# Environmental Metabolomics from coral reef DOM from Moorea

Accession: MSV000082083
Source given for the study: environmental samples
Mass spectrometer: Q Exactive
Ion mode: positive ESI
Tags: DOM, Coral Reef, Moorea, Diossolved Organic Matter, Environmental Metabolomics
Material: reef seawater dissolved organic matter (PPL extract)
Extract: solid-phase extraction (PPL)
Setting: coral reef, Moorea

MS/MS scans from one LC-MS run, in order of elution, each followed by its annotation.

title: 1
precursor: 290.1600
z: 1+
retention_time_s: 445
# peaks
93.0700 6 "C7H9+ (C6H15NO6 lost)"
107.0493 4
121.0649 19 "C8H9O+ (C5H15NO5 lost)"
135.0804 3
139.0759 2
149.0600 16 "C9H9O2+ (C4H15NO4 lost)"
153.0911 3
163.0756 12 "C10H11O2+ (C3H13NO4 lost)"
167.0715 4
177.0562 6
181.0863 68 "C10H13O3+ (C3H11NO3 lost)"
195.0652 2
197.1171 2
205.1227 2
209.0811 100 "C11H13O4+ (C2H11NO2 lost)"
213.1124 4 "C11H17O4+ (C2H7NO2 lost)"
223.1331 5
227.0903 4
241.1067 13 "C12H17O5+ (CH7NO lost)"
241.1435 4
258.1120 4
259.1180 2
273.1355 5
$$$$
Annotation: The ion is C13H24NO6+. (p = 1.00)

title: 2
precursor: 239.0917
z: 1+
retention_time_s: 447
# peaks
81.0701 3
91.0543 22 "C7H7+ (C5H8O5 lost)"
93.0699 3
95.0855 3
105.0336 65 "C7H5O+ (C5H10O4 lost)"
105.0699 5 "C8H9+ (C4H6O5 lost)"
107.0856 3
109.0650 3
119.0493 24 "C8H7O+ (C4H8O4 lost)"
119.0856 9 "C9H11+ (C3H4O5 lost)"
121.0648 3
121.1010 3
123.0441 3
123.0807 3
133.1013 8 "C10H13+ (C2H2O5 lost)"
137.0598 4
137.0963 3
147.0441 42 "C9H7O2+ (C3H8O3 lost)"
147.0807 5 "C10H11O+ (C2H4O4 lost)"
147.1172 3
151.0756 9 "C9H11O2+ (C3H4O3 lost)"
151.1119 10 "C10H15O+ (C2O4 lost)"
161.0963 12 "C11H13O+ (CH2O4 lost)"
163.0755 59 "C10H11O2+ (C2H4O3 lost)"
163.1115 3
165.0548 100 "C9H9O3+ (C3H6O2 lost)"
165.0910 5 "C10H13O2+ (C2H2O3 lost)"
175.0391 40 "C10H7O3+ (C2H8O2 lost)"
179.0704 78 "C10H11O3+ (C2H4O2 lost)"
179.1061 15
189.0911 5
193.1223 5
207.0655 3
207.1018 28
207.1939 16
221.1174 4
$$$$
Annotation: Ion C12H15O5+, likely [M+H]+ of C12H14O5; structure open. (p = 0.92).
Candidates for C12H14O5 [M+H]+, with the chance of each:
dimethyl 3-oxotricyclo[3.3.0.02,8]octane-1,2-dicarboxylate, COC(=O)C12C(=O)CC3CCC1C32C(=O)OC: 0.06
dimethyl 2-benzyl-2-hydroxypropanedioate, COC(=O)C(O)(Cc1ccccc1)C(=O)OC: 0.04
methyl 2,2-dimethoxy-3-oxo-3-phenylpropanoate, COC(=O)C(OC)(OC)C(=O)c1ccccc1: 0.04
dimethyl 2-methoxy-2-phenylpropanedioate, COC(=O)C(OC)(C(=O)OC)c1ccccc1: 0.04
something else: 0.82

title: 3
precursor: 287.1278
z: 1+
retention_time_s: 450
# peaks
81.0701 3
93.0700 2
95.0856 2
105.0700 2
123.0807 3
131.0857 2
135.0804 2
137.0964 4 "C9H13O+ (C8H6O3 lost)"
147.0443 77 "C9H7O2+ (C8H12O2 lost)"
149.0599 23 "C9H9O2+ (C8H10O2 lost)"
149.0961 2
155.0858 4 "C12H11+ (C5H8O4 lost)"
161.0598 2
167.0704 2
173.0598 7 "C11H9O2+ (C6H10O2 lost)"
177.0912 5 "C11H13O2+ (C6H6O2 lost)"
181.1051 6
195.1013 3
195.1174 5 "C15H15+ (C2H4O4 lost)"
197.0961 4
197.1327 10 "C15H17+ (C2H2O4 lost)"
207.1175 4
208.0886 12 "C15H12O+•"
209.1173 2
213.1278 2
223.1122 100 "C16H15O+ (CH2O2 + H2O lost)"
225.1276 11 "C16H17O+ (CH2O3 lost)"
237.1125 3
241.1226 37 "C16H17O2+ (CH2O2 lost)"
251.1065 4
255.1339 7
269.0913 4
269.1172 22 "C17H17O3+ (H2O lost)"
287.1289 25 "C17H19O4+ (precursor)"
$$$$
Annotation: The ion is C17H19O4+. (p = 1.00)

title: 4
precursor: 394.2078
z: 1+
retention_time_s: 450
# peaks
86.0877 4
87.0442 74 "C4H7O2+"
87.0910 3
93.0701 4 "C7H9+"
95.0856 4 "C7H11+"
101.0599 45 "C5H9O2+"
105.0548 3
107.0493 9 "C7H7O+"
109.1016 3
119.0704 55 "C5H11O3+"
121.0650 3
131.1091 3
137.0601 3
155.0705 100 "C8H11O3+"
172.1335 3
173.0812 44 "C8H13O4+"
187.0967 13 "C9H15O4+"
191.0915 7 "C8H15O5+"
205.1073 34 "C9H17O5+ (C8H15NO4 lost)"
239.1084 3
241.1068 7
246.0916 3
259.1172 19 "C12H19O6+ (C5H13NO3 lost)"
273.1330 3
281.1540 3
291.1440 18 "C13H23O7+ (C4H9NO2 lost)"
299.1650 8
320.1263 5
349.1231 3
359.1490 3
359.1875 8
362.1625 4
362.2701 14
376.1232 3
377.1588 3
377.2003 7
$$$$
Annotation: Ion C17H32NO9+, likely [M+NH4]+ of C17H28O9; structure open. Likely class: Carboxylic acids and derivatives. (p = 0.98)

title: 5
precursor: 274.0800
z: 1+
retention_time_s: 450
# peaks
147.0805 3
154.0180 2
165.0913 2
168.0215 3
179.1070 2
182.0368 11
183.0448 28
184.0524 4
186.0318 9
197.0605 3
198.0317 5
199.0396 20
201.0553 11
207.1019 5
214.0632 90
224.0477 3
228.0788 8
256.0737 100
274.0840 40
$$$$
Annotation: Unassigned.

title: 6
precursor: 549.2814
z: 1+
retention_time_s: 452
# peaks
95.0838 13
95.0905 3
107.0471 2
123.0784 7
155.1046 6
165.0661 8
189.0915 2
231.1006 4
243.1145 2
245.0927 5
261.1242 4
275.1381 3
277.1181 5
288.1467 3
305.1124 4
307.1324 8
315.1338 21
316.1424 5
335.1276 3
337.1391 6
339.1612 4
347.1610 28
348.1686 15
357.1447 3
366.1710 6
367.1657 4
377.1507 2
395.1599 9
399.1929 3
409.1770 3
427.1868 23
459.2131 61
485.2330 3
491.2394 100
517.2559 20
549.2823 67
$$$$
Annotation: No confident match or formula.

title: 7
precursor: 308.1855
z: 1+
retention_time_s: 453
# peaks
93.0699 10 "C7H9+"
107.0855 6 "C8H11+"
123.0805 3
135.0805 3
151.0755 15 "C9H11O2+ (C8H15NO2 lost)"
153.0911 37 "C9H13O2+ (C8H13NO2 lost)"
165.0912 2
171.0805 9
173.0960 2
177.0912 3
199.1482 6 "C15H19+ (C2H7NO4 lost)"
201.1637 2
209.1326 3
217.1589 11 "C15H21O+ (C2H5NO3 lost)"
227.1432 40 "C16H19O+ (CH7NO3 lost)"
229.1586 3
245.1536 39 "C16H21O2+ (CH5NO2 lost)"
255.1379 9 "C17H19O2+ (2 H2O + NH3 lost)"
273.1484 100 "C17H21O3+ (H2O + NH3 lost)"
291.1588 92 "C17H23O4+ (NH3 lost)"
308.1854 12 "C17H26NO4+ (precursor)"
$$$$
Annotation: Ion C17H26NO4+, likely [M+NH4]+ of C17H22O4; structure open. (p = 0.99)

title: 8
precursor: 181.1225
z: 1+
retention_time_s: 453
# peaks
79.0545 12 "C6H7+ (C5H10O2 lost)"
91.0543 3
93.0700 19 "C7H9+ (C4H8O2 lost)"
105.0700 22 "C8H9+ (C3H8O2 lost)"
107.0856 93 "C8H11+ (C3H6O2 lost)"
121.0651 4 "C8H9O+ (C3H8O lost)"
121.1013 100 "C9H13+ (C2H4O2 lost)"
131.0856 7 "C10H11+ (CH6O2 lost)"
149.0963 48 "C10H13O+ (CH4O lost)"
163.1119 2
181.1221 10 "C11H17O2+ (precursor)"
$$$$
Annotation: The ion is C11H17O2+. (p = 1.00)

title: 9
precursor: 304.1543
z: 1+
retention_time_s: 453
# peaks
147.0442 37 "C9H7O2+ (C8H15NO2 lost)"
149.0599 21 "C9H9O2+ (C8H13NO2 lost)"
155.0855 3
173.0600 2
175.0158 4
177.0913 3
195.1173 2
197.0963 3
197.1326 13 "C15H17+ (C2H5NO4 lost)"
207.1171 6 "C16H15+ (CH7NO4 lost)"
208.0885 5
209.1174 2
223.1122 100 "C16H15O+ (CH7NO3 lost)"
225.1277 31 "C16H17O+ (CH5NO3 lost)"
231.0783 3
237.1124 3
241.1225 39 "C16H17O2+ (CH5NO2 lost)"
251.1067 4
255.1234 2
269.1172 68 "C17H17O3+ (H2O + NH3 lost)"
287.1277 78 "C17H19O4+ (NH3 lost)"
304.1519 7 "C17H22NO4+ (precursor)"
$$$$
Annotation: Ion C17H22NO4+, likely [M+NH4]+ of C17H18O4; structure open. (p = 0.96)

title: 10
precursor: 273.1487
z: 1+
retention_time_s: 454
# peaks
79.0544 11 "C6H7+ (C11H14O3 lost)"
81.0701 16 "C6H9+ (C11H12O3 lost)"
91.0543 10 "C7H7+ (C10H14O3 lost)"
93.0700 50 "C7H9+ (C10H12O3 lost)"
95.0856 25 "C7H11+ (C10H10O3 lost)"
105.0700 21 "C8H9+ (C9H12O3 lost)"
107.0856 40 "C8H11+ (C9H10O3 lost)"
111.0441 10 "C6H7O2+ (C11H14O lost)"
121.0649 21 "C8H9O+ (C9H12O2 lost)"
123.0806 32 "C8H11O+ (C9H10O2 lost)"
135.0806 24 "C9H11O+ (C8H10O2 lost)"
143.0856 17 "C11H11+ (C6H10O3 lost)"
145.1014 17 "C11H13+ (C6H8O3 lost)"
151.0755 73 "C9H11O2+ (C8H10O lost)"
153.0911 47 "C9H13O2+ (C8H8O lost)"
157.1014 13 "C12H13+ (C5H8O3 lost)"
163.0755 20 "C10H11O2+ (C7H10O lost)"
163.1120 10 "C11H15O+ (C6H6O2 lost)"
171.0806 62 "C12H11O+ (C5H10O2 lost)"
177.0911 15 "C11H13O2+ (C6H8O lost)"
181.0858 15 "C10H13O3+ (C7H8 lost)"
185.0600 14 "C12H9O2+ (C5H12O lost)"
189.0906 11 "C12H13O2+ (C5H8O lost)"
191.1073 17 "C12H15O2+ (C5H6O lost)"
195.1013 11 "C11H15O3+ (C6H6 lost)"
199.1484 29 "C15H19+ (C2H2O3 lost)"
209.0964 26 "C15H13O+ (C2H8O2 lost)"
209.1328 12 "C16H17+ (CH2O2 + H2O lost)"
213.1286 11 "C15H17O+ (C2H4O2 lost)"
217.1589 53 "C15H21O+ (C2O2 lost)"
227.1434 100 "C16H19O+ (CH2O2 lost)"
231.0671 19
245.1538 41 "C16H21O2+ (CO lost)"
255.1384 18 "C17H19O2+ (H2O lost)"
259.0616 16
273.1482 61 "C17H21O3+ (precursor)"
$$$$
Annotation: The ion is C17H21O3+. (p = 1.00) May be an in-source fragment of 7.

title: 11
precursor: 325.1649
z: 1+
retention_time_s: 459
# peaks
81.0701 39 "C6H9+"
99.0805 42 "C6H11O+"
105.0700 35 "C8H9+"
107.0492 66 "C7H7O+"
109.0649 79 "C7H9O+"
121.0650 33 "C8H9O+"
123.0806 47 "C8H11O+"
135.0442 46 "C8H7O2+ (C9H18O4 lost)"
137.0600 27 "C8H9O2+ (C9H16O4 lost)"
145.1012 30 "C11H13+ (C6H12O6 lost)"
149.0600 33 "C9H9O2+ (C8H16O4 lost)"
151.0755 88 "C9H11O2+ (C8H14O4 lost)"
159.1171 27 "C12H15+ (C5H10O6 lost)"
161.0599 27 "C10H9O2+ (C7H16O4 lost)"
163.0759 29 "C10H11O2+ (C7H14O4 lost)"
165.0544 30 "C9H9O3+ (C8H16O3 lost)"
173.0963 42 "C12H13O+ (C5H12O5 lost)"
179.0705 97 "C10H11O3+ (C7H14O3 lost)"
187.1119 46 "C13H15O+ (C4H10O5 lost)"
191.1064 36 "C12H15O2+ (C5H10O4 lost)"
195.0652 61 "C10H11O4+ (C7H14O2 lost)"
201.0916 33
201.1271 31 "C14H17O+ (C3H8O5 lost)"
205.1224 49 "C13H17O2+ (C4H8O4 lost)"
207.0652 31 "C11H11O4+ (C6H14O2 lost)"
215.1073 47 "C14H15O2+ (C3H10O4 lost)"
219.1021 30 "C13H15O3+ (C4H10O3 lost)"
229.1224 36 "C15H17O2+ (C2H8O4 lost)"
233.1176 66 "C14H17O3+ (C3H8O3 lost)"
247.0873 32
247.1335 54 "C15H19O3+ (C2H6O3 lost)"
251.1273 37 "C14H19O4+ (C3H6O2 lost)"
275.1276 64 "C16H19O4+ (CH6O2 lost)"
293.1389 100 "C16H21O5+ (CH4O lost)"
307.1534 34 "C17H23O5+ (H2O lost)"
325.1631 43 "C17H25O6+ (precursor)"
$$$$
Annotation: The ion is C17H25O6+. (p = 1.00)

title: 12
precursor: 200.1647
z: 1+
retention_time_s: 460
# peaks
79.0545 7 "C6H7+ (C5H15NO2 lost)"
81.0701 100 "C6H9+ (C5H13NO2 lost)"
83.0493 3
83.0857 7 "C6H11+ (C5H11NO2 lost)"
85.0650 55 "C5H9O+ (C6H13NO lost)"
91.0543 10 "C7H7+ (C4H15NO2 lost)"
93.0700 5 "C7H9+ (C4H13NO2 lost)"
95.0856 98 "C7H11+ (C4H11NO2 lost)"
97.0648 8 "C6H9O+ (C5H13NO lost)"
97.1012 3
99.0805 10 "C6H11O+ (C5H11NO lost)"
105.0700 15 "C8H9+ (C3H13NO2 lost)"
107.0856 7 "C8H11+ (C3H11NO2 lost)"
119.0856 15 "C9H11+ (C2H11NO2 lost)"
121.1013 14 "C9H13+ (C2H9NO2 lost)"
123.0806 3
123.1169 17 "C9H15+ (C2H7NO2 lost)"
127.0754 2
135.1169 3
137.1326 10 "C10H17+ (CH5NO2 lost)"
147.1169 61 "C11H15+ (2 H2O + NH3 lost)"
153.1274 2
165.1276 46 "C11H17O+ (H2O + NH3 lost)"
183.1381 23 "C11H19O2+ (NH3 lost)"
200.1647 9 "C11H22NO2+ (precursor)"
$$$$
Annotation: The ion is C11H22NO2+. (p = 0.96)

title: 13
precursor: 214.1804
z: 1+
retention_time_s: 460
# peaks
79.0545 6 "C6H7+ (C6H17NO2 lost)"
81.0701 37 "C6H9+ (C6H15NO2 lost)"
83.0492 2 "C5H7O+ (C7H17NO lost)"
83.0857 3 "C6H11+ (C6H13NO2 lost)"
84.0810 3 "C5H10N+ (C7H14O2 lost)"
85.0650 3 "C5H9O+ (C7H15NO lost)"
91.0543 11 "C7H7+ (C5H17NO2 lost)"
93.0700 5 "C7H9+ (C5H15NO2 lost)"
95.0856 16 "C7H11+ (C5H13NO2 lost)"
97.0650 5 "C6H9O+ (C6H15NO lost)"
99.0805 4 "C6H11O+ (C6H13NO lost)"
100.0758 3 "C5H10NO+ (C7H14O lost)"
105.0700 15 "C8H9+ (C4H15NO2 lost)"
107.0856 5 "C8H11+ (C4H13NO2 lost)"
109.0650 2 "C7H9O+ (C5H15NO lost)"
109.1011 2 "C8H13+ (C4H11NO2 lost)"
111.0805 2 "C7H11O+ (C5H13NO lost)"
113.0235 3
114.0916 2 "C6H12NO+ (C6H12O lost)"
119.0857 16 "C9H11+ (C3H13NO2 lost)"
121.1013 11 "C9H13+ (C3H11NO2 lost)"
123.0806 2
123.1169 9 "C9H15+ (C3H9NO2 lost)"
135.1172 3 "C10H15+ (C2H9NO2 lost)"
137.1325 3 "C10H17+ (C2H7NO2 lost)"
141.0005 3
147.1170 31 "C11H15+ (CH9NO2 lost)"
152.1434 2 "C10H18N+ (C2H6O2 lost)"
158.0276 2
162.1278 4 "C11H16N+ (CH8O2 lost)"
164.1434 7 "C11H18N+ (CH6O2 lost)"
165.1276 13 "C11H17O+ (CH7NO lost)"
172.0756 3
182.1542 23 "C11H20NO+ (CH4O lost)"
197.1538 15 "C12H21O2+ (NH3 lost)"
214.1804 100 "C12H24NO2+ (precursor)"
$$$$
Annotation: The ion is C12H24NO2+. (p = 1.00)

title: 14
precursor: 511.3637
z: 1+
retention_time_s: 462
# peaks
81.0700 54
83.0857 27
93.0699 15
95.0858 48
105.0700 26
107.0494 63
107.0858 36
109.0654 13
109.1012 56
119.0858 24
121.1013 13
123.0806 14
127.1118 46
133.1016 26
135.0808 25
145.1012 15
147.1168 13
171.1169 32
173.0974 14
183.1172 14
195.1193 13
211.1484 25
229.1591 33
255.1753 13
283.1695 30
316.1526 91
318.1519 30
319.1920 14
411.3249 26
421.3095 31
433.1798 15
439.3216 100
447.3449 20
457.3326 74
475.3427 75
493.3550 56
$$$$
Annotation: Unknown.

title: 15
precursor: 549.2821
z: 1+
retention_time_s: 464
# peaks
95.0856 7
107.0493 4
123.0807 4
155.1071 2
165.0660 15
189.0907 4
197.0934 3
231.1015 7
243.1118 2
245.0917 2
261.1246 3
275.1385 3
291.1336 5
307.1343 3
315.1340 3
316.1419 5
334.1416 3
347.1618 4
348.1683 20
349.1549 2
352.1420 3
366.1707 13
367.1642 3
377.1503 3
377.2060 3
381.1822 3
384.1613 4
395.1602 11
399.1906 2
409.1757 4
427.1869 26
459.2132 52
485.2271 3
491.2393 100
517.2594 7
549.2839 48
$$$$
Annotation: Unknown.

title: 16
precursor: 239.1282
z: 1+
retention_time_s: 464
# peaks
79.0545 3
81.0701 3
91.0543 3
93.0700 3
97.0285 3
105.0338 3
105.0700 3
107.0857 5 "C8H11+ (C5H8O4 lost)"
109.0285 5 "C6H5O2+ (C7H14O2 lost)"
111.0806 3
119.0857 4 "C9H11+ (C4H8O4 lost)"
121.1013 2
133.1013 5 "C10H13+ (C3H6O4 lost)"
135.0805 3
143.0857 3
147.0806 3
151.1120 3
161.0963 9 "C11H13O+ (C2H6O3 lost)"
163.0755 3
165.0912 4 "C10H13O2+ (C3H6O2 lost)"
179.0747 2
179.1069 98 "C11H15O2+ (C2H4O2 lost)"
189.0912 4 "C12H13O2+ (CH6O2 lost)"
207.1019 100 "C12H15O3+ (CH4O lost)"
239.1280 87 "C13H19O4+ (precursor)"
$$$$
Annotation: The ion is C13H19O4+. (p = 1.00)

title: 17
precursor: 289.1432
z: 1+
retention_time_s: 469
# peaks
79.0545 6 "C6H7+"
81.0701 18 "C6H9+"
91.0543 10 "C7H7+ (C10H14O4 lost)"
93.0700 100 "C7H9+ (C10H12O4 lost)"
95.0856 8 "C7H11+ (C10H10O4 lost)"
105.0700 43 "C8H9+ (C9H12O4 lost)"
107.0856 33 "C8H11+ (C9H10O4 lost)"
119.0493 7 "C8H7O+ (C9H14O3 lost)"
119.0856 4 "C9H11+ (C8H10O4 lost)"
121.0649 20 "C8H9O+ (C9H12O3 lost)"
123.0806 13 "C8H11O+ (C9H10O3 lost)"
133.0649 10 "C9H9O+ (C8H12O3 lost)"
143.0857 18 "C11H11+ (C6H10O4 lost)"
147.0442 18 "C9H7O2+ (C8H14O2 lost)"
147.0806 8 "C10H11O+ (C7H10O3 lost)"
149.0599 29 "C9H9O2+ (C8H12O2 lost)"
151.0755 88 "C9H11O2+ (C8H10O2 lost)"
155.0857 23 "C12H11+ (C5H10O4 lost)"
157.1014 9 "C12H13+ (C5H8O4 lost)"
163.0755 4 "C10H11O2+ (C7H10O2 lost)"
169.1012 5 "C13H13+ (C4H8O4 lost)"
171.0805 4 "C12H11O+ (C5H10O3 lost)"
175.0755 10 "C11H11O2+ (C6H10O2 lost)"
192.0934 4
196.0884 5
197.0962 10 "C14H13O+ (C3H8O3 lost)"
197.1326 34 "C15H17+ (C2H4O4 lost)"
199.1483 13 "C15H19+ (C2H2O4 lost)"
207.1171 35 "C16H15+ (CH6O4 lost)"
210.1041 7
215.1433 15 "C15H19O+ (C2H2O3 lost)"
225.1277 94 "C16H17O+ (CH2O2 + H2O lost)"
229.1220 5 "C15H17O2+ (C2H4O2 lost)"
243.1381 78 "C16H19O2+ (CH2O2 lost)"
271.1329 31 "C17H19O3+ (H2O lost)"
289.1435 59 "C17H21O4+ (precursor)"
$$$$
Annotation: The ion is C17H21O4+. (p = 1.00)

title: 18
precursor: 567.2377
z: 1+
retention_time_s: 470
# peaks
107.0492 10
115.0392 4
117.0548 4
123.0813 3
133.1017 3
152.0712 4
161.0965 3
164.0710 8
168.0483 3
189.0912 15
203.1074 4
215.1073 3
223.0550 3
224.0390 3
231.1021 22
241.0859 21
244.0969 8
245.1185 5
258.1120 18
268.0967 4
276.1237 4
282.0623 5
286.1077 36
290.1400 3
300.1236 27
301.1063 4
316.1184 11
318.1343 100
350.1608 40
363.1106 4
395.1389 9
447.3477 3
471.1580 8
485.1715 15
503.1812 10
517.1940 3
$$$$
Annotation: No annotation.
